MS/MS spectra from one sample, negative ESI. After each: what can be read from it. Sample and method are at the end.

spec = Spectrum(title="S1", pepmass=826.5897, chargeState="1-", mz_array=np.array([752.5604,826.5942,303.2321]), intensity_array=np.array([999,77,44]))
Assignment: C46H85NO9P-; most likely C44H82NO7P as [M+CH3COO]-. No structure assigned. Class: Glycerophospholipids. RT 40 s. Collision energy 30.
Peaks: 826.5942 = precursor; 303.2321 = C20H31O2-

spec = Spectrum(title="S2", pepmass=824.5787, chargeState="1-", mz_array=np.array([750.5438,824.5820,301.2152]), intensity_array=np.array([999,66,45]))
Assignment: The ion is C46H83NO9P-. Class: Glycerophospholipids. RT 40 s. Collision energy 30.
Peaks: 824.5820 = precursor; 301.2152 = C20H29O2-

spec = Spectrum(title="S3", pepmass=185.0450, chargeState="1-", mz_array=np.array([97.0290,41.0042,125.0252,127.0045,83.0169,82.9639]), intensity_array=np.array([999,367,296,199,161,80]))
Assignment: The ion is C8H9O5-. RT 42 s. Collision energy 30.
Peaks: 127.0045 = C5H3O4-; 125.0252 = C6H5O3-; 97.0290 = C5H5O2-; 41.0042 = C2HO-

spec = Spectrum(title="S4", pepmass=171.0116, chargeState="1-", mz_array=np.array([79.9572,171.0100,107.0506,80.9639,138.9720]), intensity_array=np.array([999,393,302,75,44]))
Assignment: C7H7O3S-; most likely C7H8O3S as [M-H]-. No structure assigned. RT 43 s. Collision energy 30.
Possible structures for C7H8O3S [M-H]- (probability): p-Toluenesulfonic acid, Cc1ccc(S(=O)(=O)O)cc1 0.21; 2-Methylbenzenesulfonic acid, Cc1ccccc1S(=O)(=O)O 0.05; none of these 0.74
Peaks: 171.0100 = precursor; 107.0506 = C7H7O-; 80.9639 = HO3S-

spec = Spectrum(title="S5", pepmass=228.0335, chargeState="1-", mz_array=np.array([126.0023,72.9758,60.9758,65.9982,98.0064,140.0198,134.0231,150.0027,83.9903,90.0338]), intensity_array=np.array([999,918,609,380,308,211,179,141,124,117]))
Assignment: C9H10NO4S-; most likely C9H11NO4S as [M-H]-. No structure assigned. RT 44 s. Collision energy 30.
Peaks: 150.0027 = C7H4NOS-; 134.0231 = C7H4NO2-; 126.0023 = C5H4NOS-; 98.0064 = C4H4NS-; 90.0338 = C6H4N-; 83.9903 = C3H2NS-; 72.9758 = C2HOS-; 65.9982 = C3NO-; 60.9758 = CHOS-

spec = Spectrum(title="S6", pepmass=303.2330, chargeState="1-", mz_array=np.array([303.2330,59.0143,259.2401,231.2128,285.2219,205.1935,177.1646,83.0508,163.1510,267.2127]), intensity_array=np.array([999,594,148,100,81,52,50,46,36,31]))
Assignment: [M-H]- of C20H32O2. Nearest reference: FA 20:4; the fit is partial. Class: fatty acid. RT 44 s. Collision energy 30.
Peaks: 303.2330 = precursor; 285.2219 = C20H29O-; 259.2401 = C19H31-; 231.2128 = C17H27-; 205.1935 = C15H25-; 177.1646 = C13H21-; 83.0508 = C5H7O-; 59.0143 = C2H3O2-

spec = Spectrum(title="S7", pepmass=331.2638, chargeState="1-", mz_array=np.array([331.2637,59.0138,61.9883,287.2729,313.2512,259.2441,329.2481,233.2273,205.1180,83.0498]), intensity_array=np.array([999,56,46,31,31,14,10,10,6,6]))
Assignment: The ion is C22H35O2-. Class: Fatty Acyls. RT 44 s. Collision energy 30.
Peaks: 331.2637 = precursor; 313.2512 = C22H33O-; 287.2729 = C21H35-; 259.2441 = C19H31-; 233.2273 = C17H29-; 83.0498 = C5H7O-; 59.0138 = C2H3O2-

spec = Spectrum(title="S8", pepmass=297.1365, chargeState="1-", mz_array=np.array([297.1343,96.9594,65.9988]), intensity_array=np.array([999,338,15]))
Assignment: C12H25O6S-; most likely C12H26O6S as [M-H]-. No structure assigned. Class: Organic sulfuric acids and derivatives. RT 44 s. Collision energy 30.
Peaks: 297.1343 = precursor; 96.9594 = HO4S-

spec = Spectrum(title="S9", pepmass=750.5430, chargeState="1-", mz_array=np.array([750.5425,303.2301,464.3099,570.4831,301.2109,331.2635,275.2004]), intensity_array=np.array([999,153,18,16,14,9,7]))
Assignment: Lipid PE O-38:5 (C43H78NO7P, [M-H]-); chains and positions are not fixed. RT 45 s. Collision energy 30.
Peaks: 750.5425 = precursor; 464.3099 = C23H47NO6P-; 331.2635 = C22H35O2-; 303.2301 = C20H31O2-; 275.2004 = C18H27O2-

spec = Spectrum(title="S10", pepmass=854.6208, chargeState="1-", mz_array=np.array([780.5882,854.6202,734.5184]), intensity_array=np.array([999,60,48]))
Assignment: C48H89NO9P-; most likely C46H86NO7P as [M+CH3COO]-. No structure assigned. Class: Glycerophospholipids. RT 46 s. Collision energy 30.
Peaks: 854.6202 = precursor; 780.5882 = C45H83NO7P-

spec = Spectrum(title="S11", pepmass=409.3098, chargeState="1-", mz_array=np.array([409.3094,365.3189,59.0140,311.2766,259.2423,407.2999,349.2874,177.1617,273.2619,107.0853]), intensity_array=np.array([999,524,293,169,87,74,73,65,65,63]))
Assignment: The ion is C28H41O2-. Class: Fatty Acyls. RT 47 s. Collision energy 30.
Peaks: 409.3094 = precursor; 365.3189 = C27H41-; 349.2874 = C26H37-; 311.2766 = C23H35-; 259.2423 = C19H31-; 107.0853 = C8H11-; 59.0140 = C2H3O2-

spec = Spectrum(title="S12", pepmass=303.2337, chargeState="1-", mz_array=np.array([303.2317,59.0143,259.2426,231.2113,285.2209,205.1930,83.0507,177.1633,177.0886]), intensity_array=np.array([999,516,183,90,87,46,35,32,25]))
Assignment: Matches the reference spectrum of FA 20:4: C20H32O2, ion [M-H]-. Double-bond position and branching are not determined. Belongs to fatty acid. RT 49 s. Collision energy 30.
Peaks: 303.2317 = precursor; 285.2209 = C20H29O-; 259.2426 = C19H31-; 231.2113 = C17H27-; 177.1633 = C13H21-; 83.0507 = C5H7O-; 59.0143 = C2H3O2-

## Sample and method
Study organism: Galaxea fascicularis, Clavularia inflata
Instrument: ABI Sciex 6600 TripleTOF
Study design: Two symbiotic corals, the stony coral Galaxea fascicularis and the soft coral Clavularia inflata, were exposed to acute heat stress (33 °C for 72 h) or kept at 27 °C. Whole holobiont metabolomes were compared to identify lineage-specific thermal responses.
Material: whole coral holobiont
Time: 72 h
Treatment: heat stress (33 °C)
Method: HILIC, negative mode
Project: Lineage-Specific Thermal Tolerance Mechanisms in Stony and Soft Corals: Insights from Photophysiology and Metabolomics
